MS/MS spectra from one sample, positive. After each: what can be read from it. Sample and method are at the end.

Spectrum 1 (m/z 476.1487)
peak_list = [(227.0824, 8, "C13H11N2O2+"), (237.0657, 4, "C14H9N2O2+"), (251.0804, 8), (255.0758, 10, "C14H11N2O3+"), (263.0801, 7), (265.0621, 5), (279.0760, 10, "C16H11N2O3+"), (281.0927, 21, "C16H13N2O3+"), (291.0775, 22, "C17H11N2O3+"), (292.0811, 6), (299.1011, 36, "C13H17NO7+•"), (300.1054, 9), (309.0869, 100, "C17H13N2O4+"), (310.0908, 18), (327.0971, 49, "C17H15N2O5+"), (328.1018, 9), (386.1191, 8), (410.1162, 7, "C21H20N3O4S+ loss of CH6O3"), (412.1306, 4), (458.1375, 38, "C22H24N3O6S+ loss of H2O"), (459.1429, 15), (476.1497, 11, "C22H26N3O7S+ precursor")]
Assignment: C22H26N3O7S+; most likely C22H25N3O7S as [M+H]+. No structure assigned. Observed at 289 s.

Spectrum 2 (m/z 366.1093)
peak_list = [(206.0836, 7), (207.0891, 3), (235.0861, 4, "C15H11N2O+"), (263.0817, 100, "C16H11N2O2+"), (264.0838, 18), (281.0912, 18), (282.0956, 4), (291.0745, 4), (309.0885, 10, "C17H13N2O4+ loss of C2H3NO")]
Assignment: C19H16N3O5+; most likely C19H15N3O5 as [M+H]+. No structure assigned. Observed at 291 s.
Candidates for C19H15N3O5 [M+H]+, with the chance of each: O=C(O)CNC(=O)c1cc2c([nH]c3ccccc32)c(-c2ccc(CO)o2)n1 (in silico), p=18%; none of these, p=82%

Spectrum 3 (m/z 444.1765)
peak_list = [(227.0795, 9), (229.0611, 4, "C12H9N2O3+"), (237.0657, 8, "C14H9N2O2+"), (251.0816, 6, "C15H11N2O2+"), (255.0770, 11, "C14H11N2O3+"), (263.0805, 10), (265.0604, 4, "C15H9N2O3+"), (279.0765, 4, "C16H11N2O3+"), (281.0919, 17, "C16H13N2O3+"), (291.0764, 26), (292.0768, 5), (299.1030, 19, "C16H15N2O4+"), (309.0870, 100, "C17H13N2O4+"), (310.0906, 21), (327.0977, 32, "C17H15N2O5+"), (328.0978, 5, "C21H14NO3+"), (354.1467, 5), (380.1598, 9, "C21H22N3O4+ loss of CH2O2 + H2O"), (398.1717, 10, "C21H24N3O5+ loss of CH2O2"), (426.1645, 23), (427.1667, 6), (444.1765, 10, "C22H26N3O7+ precursor")]
Assignment: C22H26N3O7+; most likely C22H25N3O7 as [M+H]+. No structure assigned. Likely class: Harmala alkaloids. Observed at 292 s.

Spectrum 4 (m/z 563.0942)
peak_list = [(271.0612, 55, "C15H11O5+"), (272.0651, 5), (274.1069, 4), (293.0411, 100, "C15H10NaO5+"), (294.0454, 12), (311.0486, 5), (327.0222, 6), (345.0287, 14), (363.0389, 20), (523.1234, 8)]
Assignment: The ion is C30H20NaO10+. Observed at 293 s.

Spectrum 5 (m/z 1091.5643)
peak_list = [(141.0188, 19, "C6H5O4+"), (145.0499, 12, "C6H9O4+"), (159.0290, 11, "C6H7O5+"), (163.0602, 29, "C6H11O5+"), (177.0382, 6), (203.1790, 16, "C15H23+"), (217.1964, 7, "C16H25+"), (247.2071, 6, "C17H27O+"), (321.0796, 7), (405.3532, 20, "C30H45+"), (406.3549, 6), (423.3622, 100, "C30H47O+"), (424.3653, 32), (425.3697, 6), (441.3699, 23), (442.3784, 8), (555.4052, 16), (556.4085, 6), (573.4147, 23), (574.4184, 10), (581.3864, 7), (599.3916, 17)]
Assignment: C53H87O23+; most likely C53H86O23 as [M+H]+. No structure assigned. Observed at 295 s.
Candidates for C53H86O23 [M+H]+, with the chance of each: CC1(C)CC(OC2OCC(O)C(O)C2O)C2(C)CCC3(C)C(=CCC4C5(C)CCC(OC6OC(C(=O)O)C(O)C(O)C6OC6OC(CO)C(O)C(O)C6OC6OC(CO)C(O)C(O)C6O)C(C)(CO)C5CCC43C)C2C1 (in silico), p=9%; CC1(C)CC2C3=CCC4C5(C)CCC(OC6OC(C(=O)O)C(O)C(O)C6OC6OC(CO)C(O)C(O)C6OC6OC(CO)C(O)C(O)C6O)C(C)(CO)C5CCC4(C)C3(C)CCC2(C)CC1OC1OCC(O)C(O)C1O, p=8%; none of these, p=83%

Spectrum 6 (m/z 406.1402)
peak_list = [(206.0838, 5), (247.0863, 4), (263.0814, 100, "C16H11N2O2+"), (264.0843, 18), (281.0919, 30, "C16H13N2O3+"), (282.0952, 6), (291.0766, 10, "C17H11N2O3+"), (309.0866, 24, "C17H13N2O4+ loss of C5H7NO"), (310.0900, 4), (388.1304, 4), (406.1404, 6, "C22H20N3O5+ precursor")]
Assignment: C22H20N3O5+; most likely C22H19N3O5 as [M+H]+. No structure assigned. Observed at 297 s.
Candidates for C22H19N3O5 [M+H]+, with the chance of each: O=C(O)C1CCCN1C(=O)c1cc2c([nH]c3ccccc32)c(-c2ccc(CO)o2)n1 (in silico), p=21%; none of these, p=79%

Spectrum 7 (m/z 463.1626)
peak_list = [(137.0451, 4), (174.1140, 5), (201.1634, 3), (263.0820, 72, "C16H11N2O2+"), (264.0865, 16), (281.0907, 36, "C13H15NO6+•"), (282.0933, 4), (291.0773, 30, "C17H11N2O3+"), (292.0819, 6), (302.0882, 7), (309.0872, 93, "C17H13N2O4+"), (310.0875, 26, "C21H12NO2+"), (311.0945, 4), (320.1026, 100, "C18H14N3O3+"), (321.1074, 19), (348.0975, 12, "C19H14N3O4+")]
Assignment: C24H23N4O6+; most likely C24H22N4O6 as [M+H]+. No structure assigned. Observed at 298 s.
Candidates for C24H22N4O6 [M+H]+, with the chance of each: O=C(NCC(=O)N1CCCC1C(=O)O)c1cc2c([nH]c3ccccc32)c(-c2ccc(CO)o2)n1 (in silico), p=20%; none of these, p=80%

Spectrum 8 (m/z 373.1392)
peak_list = [(182.0602, 12, "C12H8NO+"), (183.0557, 11, "C11H7N2O+"), (195.0555, 9, "C12H7N2O+"), (213.0653, 10, "C12H9N2O2+"), (222.0762, 9, "C11H12NO4+"), (225.0669, 10, "C13H9N2O2+"), (227.0816, 22, "C13H11N2O2+"), (229.0615, 12, "C12H9N2O3+"), (237.0651, 17, "C14H9N2O2+"), (251.0802, 17, "C12H13NO5+•"), (255.0760, 18, "C14H11N2O3+"), (263.0818, 23, "C16H11N2O2+"), (265.0587, 9), (281.0918, 44, "C16H13N2O3+ loss of C3H8O3"), (283.1067, 9), (291.0757, 29, "C17H11N2O3+ loss of C2H10O3"), (299.1014, 36), (300.1066, 11), (309.0869, 100, "C17H13N2O4+ loss of C2H8O2"), (310.0912, 21), (327.0975, 37, "C17H15N2O5+ loss of C2H6O"), (355.1259, 35)]
Assignment: Ion C19H21N2O6+; neutral C19H20N2O6, RDBE 11; structure open. Observed at 302 s.

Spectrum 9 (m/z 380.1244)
peak_list = [(206.0852, 8), (207.0872, 3), (235.0859, 5, "C15H11N2O+"), (263.0813, 100, "C16H11N2O2+"), (264.0837, 18), (281.0912, 30, "C16H13N2O3+ loss of C4H5NO2"), (282.0955, 5), (291.0749, 8), (309.0872, 17, "C17H13N2O4+ loss of C3H5NO"), (310.0915, 3), (380.1254, 4, "C20H18N3O5+ precursor")]
Assignment: C20H18N3O5+; most likely C20H17N3O5 as [M+H]+. No structure assigned. Observed at 305 s.
Candidates for C20H17N3O5 [M+H]+, with the chance of each: CC(NC(=O)c1cc2c([nH]c3ccccc32)c(-c2ccc(CO)o2)n1)C(=O)O (in silico), p=20%; none of these, p=80%

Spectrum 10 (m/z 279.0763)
peak_list = [(205.0761, 100, "C14H9N2+ loss of C2H2O3"), (206.0809, 15), (233.0711, 72, "C15H9N2O+ loss of CH2O2"), (234.0735, 9), (251.0812, 25, "C15H11N2O2+ loss of CO"), (252.0836, 4), (261.0709, 4), (279.0763, 5, "C16H11N2O3+ precursor")]
Assignment: C16H11N2O3+; most likely C16H10N2O3 as [M+H]+. No structure assigned. Observed at 307 s.
Candidates for C16H10N2O3 [M+H]+, with the chance of each: 1-(furan-3-yl)-9H-pyrido[3,4-b]indole-3-carboxylic acid, O=C(O)c1cc2c([nH]c3ccccc32)c(-c2ccoc2)n1, p=17%; Dehydroxymethylflazine, O=C(O)c1cc2c([nH]c3ccccc32)c(-c2ccco2)n1, p=15%; none of these, p=68%

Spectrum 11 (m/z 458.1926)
peak_list = [(227.0810, 8, "C13H11N2O2+"), (237.0670, 7, "C14H9N2O2+"), (251.0805, 7), (255.0773, 9, "C14H11N2O3+"), (263.0828, 10, "C16H11N2O2+"), (265.0594, 5), (279.0760, 4, "C16H11N2O3+"), (281.0912, 20, "C16H13N2O3+"), (291.0765, 27), (292.0807, 6), (293.0921, 5, "C17H13N2O3+"), (299.1024, 23, "C16H15N2O4+"), (300.1057, 4), (309.0873, 100, "C17H13N2O4+"), (310.0900, 22), (327.0981, 34, "C17H15N2O5+"), (328.0999, 6), (394.1748, 9), (412.1856, 8, "C22H26N3O5+ loss of CH2O2"), (440.1819, 25, "C23H26N3O6+ loss of H2O"), (441.1861, 7), (458.1908, 10, "C23H28N3O7+ precursor")]
Assignment: C23H28N3O7+; most likely C23H27N3O7 as [M+H]+. No structure assigned. Observed at 308 s.

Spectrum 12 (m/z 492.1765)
peak_list = [(227.0819, 7, "C13H11N2O2+"), (237.0660, 6, "C14H9N2O2+"), (251.0827, 4, "C15H11N2O2+"), (255.0771, 8, "C14H11N2O3+"), (263.0818, 8, "C16H11N2O2+"), (279.0779, 5, "C16H11N2O3+"), (281.0926, 16, "C16H13N2O3+"), (282.0955, 4), (291.0763, 30, "C17H11N2O3+"), (292.0798, 5), (299.1025, 20, "C16H15N2O4+"), (300.1054, 5), (309.0869, 100, "C17H13N2O4+"), (310.0898, 22), (327.0970, 35, "C17H15N2O5+"), (328.1014, 8), (402.1468, 6), (428.1599, 5, "C25H22N3O4+ loss of CH2O2 + H2O"), (446.1700, 5, "C25H24N3O5+ loss of CH2O2"), (474.1654, 29, "C26H24N3O6+ loss of H2O"), (475.1702, 9), (492.1772, 11, "C26H26N3O7+ precursor")]
Assignment: C26H26N3O7+; most likely C26H25N3O7 as [M+H]+. No structure assigned. Likely class: Carboxylic acids and derivatives. Observed at 309 s.

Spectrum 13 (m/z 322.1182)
peak_list = [(231.0814, 3), (233.0965, 7, "C17H13O+ loss of CH3N3O2"), (244.0875, 100, "C16H10N3+ loss of C2H6O3"), (245.0934, 33), (246.1012, 5), (261.0889, 10), (262.0974, 66, "C16H12N3O+ loss of C2H4O2"), (263.1006, 10), (272.0841, 15), (276.1137, 35, "C17H14N3O+ loss of CH2O2"), (277.1168, 6), (290.0926, 33, "C17H12N3O2+ loss of CH4O"), (291.0941, 6)]
Assignment: C18H16N3O3+; most likely C18H15N3O3 as [M+H]+. No structure assigned. Observed at 309 s.

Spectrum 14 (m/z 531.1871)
peak_list = [(188.0708, 11, "C11H10NO2+"), (227.0823, 8, "C13H11N2O2+"), (237.0658, 5, "C14H9N2O2+"), (251.0807, 6, "C15H11N2O2+"), (255.0759, 11, "C14H11N2O3+"), (263.0812, 7, "C16H11N2O2+"), (279.0758, 5, "C16H11N2O3+"), (281.0914, 16, "C16H13N2O3+"), (291.0760, 28, "C17H11N2O3+"), (292.0788, 6), (299.1023, 17, "C16H15N2O4+"), (309.0870, 100, "C17H13N2O4+"), (310.0905, 20), (327.0978, 35, "C17H15N2O5+"), (328.1001, 9), (441.1541, 6), (465.1562, 5, "C27H21N4O4+ loss of CH6O3"), (467.1720, 14, "C27H23N4O4+ loss of CH2O2 + H2O"), (485.1826, 9, "C27H25N4O5+ loss of CH2O2"), (513.1766, 35, "C28H25N4O6+ loss of H2O"), (514.1822, 13), (531.1873, 20, "C28H27N4O7+ precursor")]
Assignment: C28H27N4O7+; most likely C28H26N4O7 as [M+H]+. No structure assigned. Observed at 310 s.

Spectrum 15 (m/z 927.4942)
peak_list = [(129.0555, 10, "C6H9O3+"), (141.0184, 17, "C6H5O4+"), (147.0658, 13, "C6H11O4+"), (159.0298, 9, "C6H7O5+"), (189.1626, 5), (207.1739, 5, "C14H23O+"), (219.1746, 6, "C15H23O+"), (231.1764, 5), (261.1843, 12, "C17H25O2+"), (289.2142, 5), (397.3129, 8), (419.3292, 23), (420.3349, 9), (437.3429, 100, "C30H45O2+"), (438.3427, 31), (439.3494, 7), (455.3528, 94, "C30H47O3+"), (456.3560, 27), (457.3582, 6), (595.3647, 6, "C36H51O7+"), (613.3775, 11, "C29H57O13+"), (614.3775, 5)]
Assignment: C47H75O18+; most likely C47H74O18 as [M+H]+. No structure assigned. Observed at 315 s.

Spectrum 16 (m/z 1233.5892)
peak_list = [(109.0292, 36, "C6H5O2+"), (127.0386, 11, "C6H7O3+"), (139.0401, 6, "C7H7O3+"), (141.0186, 10, "C6H5O4+"), (145.0494, 4, "C6H9O4+"), (159.0279, 6), (163.0608, 5, "C6H11O5+"), (169.0498, 100, "C8H9O4+"), (170.0543, 6), (187.0613, 5, "C8H11O5+"), (229.0710, 37, "C10H13O6+"), (289.0924, 47, "C12H17O8+"), (290.0942, 5), (381.3180, 5), (421.1346, 6, "C17H25O12+"), (421.3469, 26, "C30H45O+"), (422.3524, 7), (439.3572, 36, "C30H47O2+"), (440.3603, 12), (457.3675, 23, "C30H49O3+"), (458.3730, 8), (597.3804, 4)]
Assignment: The ion is C59H93O27+. Observed at 316 s.

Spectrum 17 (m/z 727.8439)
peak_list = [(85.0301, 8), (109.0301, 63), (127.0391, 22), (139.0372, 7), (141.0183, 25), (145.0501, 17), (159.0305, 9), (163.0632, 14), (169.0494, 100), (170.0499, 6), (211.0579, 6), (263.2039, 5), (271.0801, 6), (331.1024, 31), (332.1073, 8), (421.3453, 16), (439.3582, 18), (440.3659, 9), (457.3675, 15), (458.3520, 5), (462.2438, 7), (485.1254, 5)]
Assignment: Unknown. Observed at 324 s.

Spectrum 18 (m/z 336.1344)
peak_list = [(233.0945, 11, "C15H11N3+•"), (234.1024, 5, "C15H12N3+"), (244.0870, 96, "C16H10N3+ loss of C3H8O3"), (245.0919, 25), (246.1005, 5), (261.0884, 6), (262.0975, 100, "C16H12N3O+ loss of C3H6O2"), (263.1011, 18), (272.0811, 23, "C17H10N3O+ loss of C2H8O2"), (273.0859, 3), (290.0922, 46, "C17H12N3O2+ loss of C2H6O"), (290.1273, 15), (291.0960, 7)]
Assignment: C19H18N3O3+; most likely C19H17N3O3 as [M+H]+. No structure assigned. Observed at 328 s.

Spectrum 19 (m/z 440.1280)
peak_list = [(206.0846, 3), (263.0815, 100, "C16H11N2O2+"), (264.0846, 17), (281.0920, 31, "C16H13N2O3+"), (282.0956, 6), (291.0771, 9, "C17H11N2O3+"), (309.0871, 26, "C17H13N2O4+"), (310.0901, 5), (440.1294, 7, "C22H22N3O5S+ precursor")]
Assignment: C22H22N3O5S+; most likely C22H21N3O5S as [M+H]+. No structure assigned. Observed at 331 s.
Candidates for C22H21N3O5S [M+H]+, with the chance of each: CSCCC(NC(=O)c1cc2c([nH]c3ccccc32)c(-c2ccc(CO)o2)n1)C(=O)O (in silico), p=22%; none of these, p=78%

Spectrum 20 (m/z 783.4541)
peak_list = [(135.1171, 8, "C10H15+"), (141.0191, 33, "C6H5O4+"), (149.1330, 9, "C11H17+"), (159.0286, 10, "C6H7O5+"), (161.1352, 9), (169.0508, 11), (189.1626, 13), (193.1566, 14), (201.1633, 11, "C15H21+"), (203.1796, 8, "C15H23+"), (207.1749, 17, "C14H23O+"), (219.1734, 16), (233.1898, 11, "C16H25O+"), (263.2009, 16, "C17H27O2+"), (399.3257, 11, "C27H43O2+"), (421.3453, 42, "C30H45O+"), (422.3480, 9), (439.3574, 77, "C30H47O2+"), (440.3621, 27), (457.3678, 100, "C30H49O3+"), (458.3716, 38), (615.3881, 13, "C36H55O8+")]
Assignment: C41H67O14+; most likely C41H66O14 as [M+H]+. No structure assigned. Observed at 335 s.

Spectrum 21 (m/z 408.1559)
peak_list = [(206.0848, 5), (263.0815, 100, "C16H11N2O2+"), (264.0849, 18), (281.0919, 27, "C16H13N2O3+"), (282.0958, 6), (291.0763, 9, "C17H11N2O3+"), (309.0868, 26, "C17H13N2O4+ loss of C5H9NO"), (310.0909, 5), (362.1498, 5, "C21H20N3O3+ loss of CH2O2"), (408.1554, 7, "C22H22N3O5+ precursor")]
Assignment: C22H22N3O5+; most likely C22H21N3O5 as [M+H]+. No structure assigned. Observed at 336 s.
Candidates for C22H21N3O5 [M+H]+, with the chance of each: CC(C)C(NC(=O)c1cc2c([nH]c3ccccc32)c(-c2ccc(CO)o2)n1)C(=O)O (in silico), p=23%; none of these, p=77%

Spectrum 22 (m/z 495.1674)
peak_list = [(188.0692, 3), (206.0868, 3), (263.0813, 100, "C16H11N2O2+"), (264.0833, 22), (265.0907, 5), (281.0917, 40, "C16H13N2O3+"), (282.0935, 8), (291.0766, 13, "C17H11N2O3+"), (292.0770, 5), (309.0872, 48, "C17H13N2O4+"), (310.0910, 7), (431.1511, 5, "C27H19N4O2+ loss of CH2O2 + H2O"), (449.1601, 5, "C27H21N4O3+ loss of CH2O2"), (495.1664, 20, "C28H23N4O5+ precursor")]
Assignment: C28H23N4O5+; most likely C28H22N4O5 as [M+H]+. No structure assigned. Observed at 343 s.
Candidates for C28H22N4O5 [M+H]+, with the chance of each: O=C(NC(Cc1c[nH]c2ccccc12)C(=O)O)c1cc2c([nH]c3ccccc32)c(-c2ccc(CO)o2)n1 (in silico), p=19%; none of these, p=81%

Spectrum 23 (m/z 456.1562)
peak_list = [(206.0840, 3), (263.0813, 100, "C16H11N2O2+"), (264.0849, 18), (281.0916, 36, "C16H13N2O3+"), (282.0957, 8), (291.0774, 13, "C17H11N2O3+"), (309.0873, 34, "C17H13N2O4+"), (310.0880, 5), (456.1558, 10, "C26H22N3O5+ precursor")]
Assignment: C26H22N3O5+; most likely C26H21N3O5 as [M+H]+. No structure assigned. Observed at 350 s.
Candidates for C26H21N3O5 [M+H]+, with the chance of each: O=C(NC(Cc1ccccc1)C(=O)O)c1cc2c([nH]c3ccccc32)c(-c2ccc(CO)o2)n1 (in silico), p=21%; none of these, p=79%

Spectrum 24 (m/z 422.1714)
peak_list = [(206.0849, 4), (263.0815, 100, "C16H11N2O2+"), (264.0843, 19), (281.0915, 30, "C16H13N2O3+"), (282.0952, 6), (291.0766, 9, "C17H11N2O3+"), (309.0867, 25, "C17H13N2O4+"), (310.0905, 5), (376.1671, 3, "C22H22N3O3+ loss of CH2O2"), (422.1717, 7, "C23H24N3O5+ precursor")]
Assignment: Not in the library, but it fragments like a known compound (CC(C)CC(NC(=O)c1cc(-c2ccccn2)nc2ccccc12)C(=O)O) offset by +58.0055 = +C2H2O2. Likely C23H23N3O5, observed as [M+H]+. The formula is firmer than the structure. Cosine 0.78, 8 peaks. Observed at 354 s.

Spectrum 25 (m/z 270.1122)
peak_list = [(115.0546, 8, "C9H7+"), (149.0129, 5), (165.0695, 42, "C13H9+"), (167.0745, 16), (180.0815, 23, "C13H10N+ loss of C3H6O3"), (181.0853, 9), (182.0971, 100, "C13H12N+ loss of C3H4O3"), (183.1000, 11), (210.0912, 25, "C14H12NO+ loss of C2H4O2")]
Assignment: C16H16NO3+; most likely C16H15NO3 as [M+H]+. No structure assigned. Observed at 375 s.

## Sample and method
Source given for the study: food metagenome
Acquired on: maXis
Food category: food_source_plant
Extract: ethanol-water (19:1)
Setting: solid material, frozen
Material: Miso_fermented_soybean_paste
Method: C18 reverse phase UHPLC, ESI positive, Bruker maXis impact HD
Title: GFOP - Food - Beverage - Data set 1
